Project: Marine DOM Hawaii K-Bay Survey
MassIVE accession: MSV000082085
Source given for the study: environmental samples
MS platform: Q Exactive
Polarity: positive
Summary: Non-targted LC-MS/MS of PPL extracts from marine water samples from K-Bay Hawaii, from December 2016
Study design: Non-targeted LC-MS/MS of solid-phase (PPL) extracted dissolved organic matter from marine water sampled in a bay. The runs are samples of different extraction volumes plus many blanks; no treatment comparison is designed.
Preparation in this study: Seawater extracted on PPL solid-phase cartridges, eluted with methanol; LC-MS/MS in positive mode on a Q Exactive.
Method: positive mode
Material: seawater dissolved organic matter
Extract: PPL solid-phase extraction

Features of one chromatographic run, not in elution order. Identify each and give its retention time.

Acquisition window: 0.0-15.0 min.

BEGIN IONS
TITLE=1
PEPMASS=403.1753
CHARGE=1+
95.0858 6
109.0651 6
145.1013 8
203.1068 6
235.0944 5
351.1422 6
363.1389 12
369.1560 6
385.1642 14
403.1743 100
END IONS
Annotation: The ion is C22H27O7+. (p = 0.91). It comes off at 326 s.
Peaks: 403.1743 = C22H27O7+ (precursor); 385.1642 = C22H25O6+ (H2O lost); 351.1422 = C18H23O7+ (C4H4 lost); 203.1068 = C13H15O2+; 145.1013 = C11H13+; 109.0651 = C7H9O+; 95.0858 = C7H11+

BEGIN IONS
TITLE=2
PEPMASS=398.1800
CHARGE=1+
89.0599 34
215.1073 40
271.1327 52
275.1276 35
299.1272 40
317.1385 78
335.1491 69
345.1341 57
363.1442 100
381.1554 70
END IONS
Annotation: The ion is C19H28NO8+. (p = 0.99). It comes off at 298 s.
Peaks: 381.1554 = C19H25O8+ (NH3 lost); 363.1442 = C19H23O7+ (H2O + NH3 lost); 345.1341 = C19H21O6+ (2 H2O + NH3 lost); 335.1491 = C18H23O6+ (CH5NO2 lost); 317.1385 = C18H21O5+ (CH7NO3 lost); 299.1272 = C18H19O4+ (CH9NO4 lost); 275.1276 = C16H19O4+; 271.1327 = C17H19O3+; 215.1073 = C14H15O2+; 89.0599 = C4H9O2+

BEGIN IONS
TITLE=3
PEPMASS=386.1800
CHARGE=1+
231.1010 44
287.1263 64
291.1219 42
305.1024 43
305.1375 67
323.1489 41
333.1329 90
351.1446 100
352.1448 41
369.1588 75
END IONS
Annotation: Ion C18H28NO8+, likely [M+NH4]+ of C18H24O8; structure open. (p = 0.95). It comes off at 283 s.
Peaks: 351.1446 = C18H23O7+ (H2O + NH3 lost); 333.1329 = C18H21O6+ (2 H2O + NH3 lost); 323.1489 = C17H23O6+ (CH5NO2 lost); 305.1375 = C17H21O5+ (CH7NO3 lost); 305.1024 = C16H17O6+ (C2H11NO2 lost); 291.1219 = C16H19O5+ (C2H9NO3 lost); 287.1263 = C17H19O4+ (CH9NO4 lost)

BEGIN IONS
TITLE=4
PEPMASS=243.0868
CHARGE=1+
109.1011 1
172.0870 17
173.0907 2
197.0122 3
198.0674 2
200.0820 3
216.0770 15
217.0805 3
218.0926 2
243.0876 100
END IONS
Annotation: [M+H]+ of lumichrome (C12H10N4O2); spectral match. Cc1cc2nc3[nH]c(=O)[nH]c(=O)c3nc2cc1C. It comes off at 320 s.
Peaks: 243.0876 = C12H11N4O2+ (precursor); 216.0770 = C11H10N3O2+ (HCN lost); 200.0820 = C11H10N3O+ (HNCO lost); 198.0674 = C11H8N3O+ (CH3NO lost); 172.0870 = C10H10N3+ (C2HNO2 lost)

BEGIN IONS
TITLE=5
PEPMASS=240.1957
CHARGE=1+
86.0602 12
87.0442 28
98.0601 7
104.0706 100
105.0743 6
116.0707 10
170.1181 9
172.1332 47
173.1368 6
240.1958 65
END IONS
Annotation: Ion C14H26NO2+, likely [M+H]+ of C14H25NO2; structure open. (p = 0.91). It comes off at 295 s.
Ranked candidates for C14H25NO2 [M+H]+: 11% CC(C)=CCN(CC=C(C)C)CCCC(=O)O (in silico); 89% none of these
Peaks: 240.1958 = C14H26NO2+ (precursor); 172.1332 = C9H18NO2+ (C5H8 lost); 170.1181 = C9H16NO2+ (C5H10 lost); 116.0707 = C5H10NO2+; 104.0706 = C4H10NO2+; 98.0601 = C5H8NO+; 87.0442 = C4H7O2+; 86.0602 = C4H8NO+

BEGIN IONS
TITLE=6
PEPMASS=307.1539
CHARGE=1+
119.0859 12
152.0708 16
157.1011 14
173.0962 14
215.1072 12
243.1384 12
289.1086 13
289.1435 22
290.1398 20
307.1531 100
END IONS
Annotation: The ion is C17H23O5+. (p = 0.99). It comes off at 310 s.
Peaks: 307.1531 = C17H23O5+ (precursor); 289.1435 = C17H21O4+ (H2O lost); 243.1384 = C16H19O2+ (CH2O2 + H2O lost); 215.1072 = C14H15O2+ (C3H8O3 lost); 173.0962 = C12H13O+; 157.1011 = C12H13+; 119.0859 = C9H11+

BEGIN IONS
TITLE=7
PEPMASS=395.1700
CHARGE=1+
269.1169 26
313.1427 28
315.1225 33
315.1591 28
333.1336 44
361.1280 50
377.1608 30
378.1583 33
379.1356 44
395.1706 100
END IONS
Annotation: The ion is C20H27O8+. (p = 0.91). It comes off at 281 s.
Peaks: 395.1706 = C20H27O8+ (precursor); 377.1608 = C20H25O7+ (H2O lost); 361.1280 = C19H21O7+ (CH6O lost); 333.1336 = C18H21O6+ (C2H6O2 lost); 315.1591 = C19H23O4+ (CH4O4 lost); 315.1225 = C18H19O5+ (C2H8O3 lost); 313.1427 = C19H21O4+ (CH6O4 lost); 269.1169 = C17H17O3+

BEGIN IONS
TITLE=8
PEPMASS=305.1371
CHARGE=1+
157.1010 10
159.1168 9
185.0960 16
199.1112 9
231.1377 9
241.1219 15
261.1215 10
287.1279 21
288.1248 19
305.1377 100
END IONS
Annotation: The ion is C17H21O5+. (p = 0.96). It comes off at 298 s.
Peaks: 305.1377 = C17H21O5+ (precursor); 287.1279 = C17H19O4+ (H2O lost); 241.1219 = C16H17O2+ (CH2O2 + H2O lost); 231.1377 = C15H19O2+ (C2H2O3 lost); 199.1112 = C14H15O+; 185.0960 = C13H13O+; 159.1168 = C12H15+; 157.1010 = C12H13+

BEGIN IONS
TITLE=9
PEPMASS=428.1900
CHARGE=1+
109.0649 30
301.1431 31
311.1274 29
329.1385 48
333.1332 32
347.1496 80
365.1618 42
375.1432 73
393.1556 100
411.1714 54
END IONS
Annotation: Ion C20H30NO9+, likely [M+NH4]+ of C20H26O9; structure open. (p = 0.91). It comes off at 306 s.
Peaks: 393.1556 = C20H25O8+ (H2O + NH3 lost); 375.1432 = C20H23O7+ (2 H2O + NH3 lost); 365.1618 = C19H25O7+ (CH5NO2 lost); 347.1496 = C19H23O6+ (CH7NO3 lost); 333.1332 = C18H21O6+ (C2H9NO3 lost); 329.1385 = C19H21O5+ (CH9NO4 lost); 311.1274 = C19H19O4+; 301.1431 = C18H21O4+; 109.0649 = C7H9O+

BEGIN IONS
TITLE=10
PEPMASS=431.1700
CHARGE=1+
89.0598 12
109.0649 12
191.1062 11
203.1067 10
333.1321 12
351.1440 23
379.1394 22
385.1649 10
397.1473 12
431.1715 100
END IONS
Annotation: Ion formula probably C23H27O8+. (p = 0.88). It comes off at 307 s.
Peaks: 431.1715 = C23H27O8+ (precursor); 385.1649 = C22H25O6+ (CH2O2 lost); 379.1394 = C19H23O8+ (C4H4 lost); 351.1440 = C18H23O7+ (C5H4O lost); 333.1321 = C18H21O6+ (C5H6O2 lost); 203.1067 = C13H15O2+; 191.1062 = C12H15O2+; 109.0649 = C7H9O+; 89.0598 = C4H9O2+
